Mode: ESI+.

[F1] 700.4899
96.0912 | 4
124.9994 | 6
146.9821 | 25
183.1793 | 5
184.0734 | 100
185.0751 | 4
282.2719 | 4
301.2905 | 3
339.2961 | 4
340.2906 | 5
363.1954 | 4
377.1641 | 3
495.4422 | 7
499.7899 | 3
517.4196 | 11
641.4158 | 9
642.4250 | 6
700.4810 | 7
[M+H]+ of PC 30:3, C38H70NO8P. (p = 0.92). It comes off at 6.2 min.
Peak assignments: 124.9994: C2H6O4P+ | 184.0734: C5H15NO4P+ | 641.4158: C35H62O8P+ (loss of C3H9N)

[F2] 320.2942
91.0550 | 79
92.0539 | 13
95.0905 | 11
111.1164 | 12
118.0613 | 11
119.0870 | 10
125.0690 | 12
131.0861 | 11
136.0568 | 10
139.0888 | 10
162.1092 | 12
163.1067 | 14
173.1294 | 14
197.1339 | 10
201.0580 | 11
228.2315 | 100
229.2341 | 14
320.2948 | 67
Composition C21H38NO+; not identified further. Likely class: Benzene and substituted derivatives. (p = 0.91). It comes off at 2.5 min.
Peak assignments: 91.0550: C7H7+ | 111.1164: C8H15+ | 131.0861: C10H11+ | 228.2315: C14H30NO+ (loss of C7H8) | 320.2948: C21H38NO+ (precursor)
Ranked candidates for C21H38NO [M]+: benzyl-(2-hydroxydodecyl)-dimethylazanium, CCCCCCCCCCC(O)C[N+](C)(C)Cc1ccccc1 (0.23) | something else (0.77)

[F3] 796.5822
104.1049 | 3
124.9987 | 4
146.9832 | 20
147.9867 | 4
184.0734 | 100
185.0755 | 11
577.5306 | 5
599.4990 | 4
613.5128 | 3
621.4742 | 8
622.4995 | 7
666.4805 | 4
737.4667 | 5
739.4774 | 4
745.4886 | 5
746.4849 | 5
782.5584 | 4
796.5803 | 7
Tentative composition C45H83NO8P+. It comes off at 6.5 min.
Peak assignments: 146.9832: C4H4O4P+ | 184.0734: C5H15NO4P+ | 577.5306: C34H74O4P+ | 796.5803: C45H83NO8P+ (precursor)

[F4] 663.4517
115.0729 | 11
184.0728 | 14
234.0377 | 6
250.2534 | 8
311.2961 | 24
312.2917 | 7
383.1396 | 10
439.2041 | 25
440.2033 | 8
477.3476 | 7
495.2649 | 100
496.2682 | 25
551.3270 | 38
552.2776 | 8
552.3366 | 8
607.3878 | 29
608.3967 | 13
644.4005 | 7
[M+H]+ of C42H63O4P. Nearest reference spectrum Tris(2,4-di-tert-butylphenyl)phosphate, CC(C)(C)c1ccc(OP(=O)(Oc2ccc(C(C)(C)C)cc2C(C)(C)C)Oc2ccc(C(C)(C)C)cc2C(C)(C)C)c(C(C)(C)C)c1; the fit is partial, so an isomer is as likely. (Organic phosphoric acids and derivatives). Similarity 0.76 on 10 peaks. It comes off at 7.5 min.
Peak assignments: 383.1396: C22H24O4P+ | 439.2041: C26H32O4P+ | 495.2649: C30H40O4P+ | 551.3270: C34H48O4P+ | 607.3878: C38H56O4P+ (loss of C4H8) | 608.3967: C38H57O4P+•

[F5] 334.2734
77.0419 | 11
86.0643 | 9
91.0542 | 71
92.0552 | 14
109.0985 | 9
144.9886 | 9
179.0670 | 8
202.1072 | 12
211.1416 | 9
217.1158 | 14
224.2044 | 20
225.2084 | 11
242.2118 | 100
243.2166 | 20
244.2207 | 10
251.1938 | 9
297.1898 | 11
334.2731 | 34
Composition C21H36NO2+; not identified further. (p = 0.99). It comes off at 2.5 min.
Peak assignments: 91.0542: C7H7+ | 242.2118: C14H28NO2+ (loss of C7H8) | 334.2731: C21H36NO2+ (precursor)

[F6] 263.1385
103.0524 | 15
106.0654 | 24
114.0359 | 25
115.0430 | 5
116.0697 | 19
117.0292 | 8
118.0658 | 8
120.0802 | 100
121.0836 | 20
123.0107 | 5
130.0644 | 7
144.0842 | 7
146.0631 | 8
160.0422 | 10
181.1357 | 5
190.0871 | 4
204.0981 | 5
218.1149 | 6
Ion C14H19N2O3+, likely [M+H]+ of C14H18N2O3; structure open. Likely class: Carboxylic acids and derivatives. (p = 0.93). It comes off at 1.9 min.
Peak assignments: 106.0654: C7H8N+ | 116.0697: C5H10NO2+ | 117.0292: C3H5N2O3+ | 118.0658: C8H8N+ | 120.0802: C8H10N+ | 130.0644: C9H8N+

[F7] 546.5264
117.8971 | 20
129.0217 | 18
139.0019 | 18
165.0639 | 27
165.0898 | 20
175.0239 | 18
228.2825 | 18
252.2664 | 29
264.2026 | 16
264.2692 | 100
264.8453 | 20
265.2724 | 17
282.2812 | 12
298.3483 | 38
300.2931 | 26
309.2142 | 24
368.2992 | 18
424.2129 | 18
Head-group and chain ions give ceramide: Cer 18:1;O2/18:1, C36H69NO3, [M+H-H2O]+. It comes off at 7.7 min.
Peak assignments: 165.0898: C10H13O2+

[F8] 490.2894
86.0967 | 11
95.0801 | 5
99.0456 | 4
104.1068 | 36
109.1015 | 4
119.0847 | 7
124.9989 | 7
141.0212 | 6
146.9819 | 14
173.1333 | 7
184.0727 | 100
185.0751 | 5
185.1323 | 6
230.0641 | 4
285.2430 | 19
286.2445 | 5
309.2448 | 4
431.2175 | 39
Composition C22H46NNaO7P+; not identified further. Likely class: Glycerophospholipids. (p = 0.98). It comes off at 3.1 min.
Peak assignments: 86.0967: C5H12N+ | 104.1068: C5H14NO+ | 119.0847: C9H11+ | 146.9819: C2H5NaO4P+ | 185.1323: C14H17+ | 285.2430: C17H33O3+ | 431.2175: C19H37NaO7P+ (loss of C3H9N)

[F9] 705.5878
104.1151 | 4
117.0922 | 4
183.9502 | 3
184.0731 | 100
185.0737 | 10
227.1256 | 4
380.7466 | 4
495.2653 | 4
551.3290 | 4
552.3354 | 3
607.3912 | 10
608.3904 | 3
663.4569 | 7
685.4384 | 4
sphingomyelin; SM 34:0;O2; C39H81N2O6P; [M+H]+. It comes off at 7.5 min.
Peak assignments: 184.0731: C5H15NO4P+

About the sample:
Species: Mus musculus
Mass spectrometer: impact
Material: feces
Genotype: ApoE knockout
Study: ApoE-Knockout Mice Hypoxia Antibiotics
Tags: Fecal, Mouse, Hypoxia
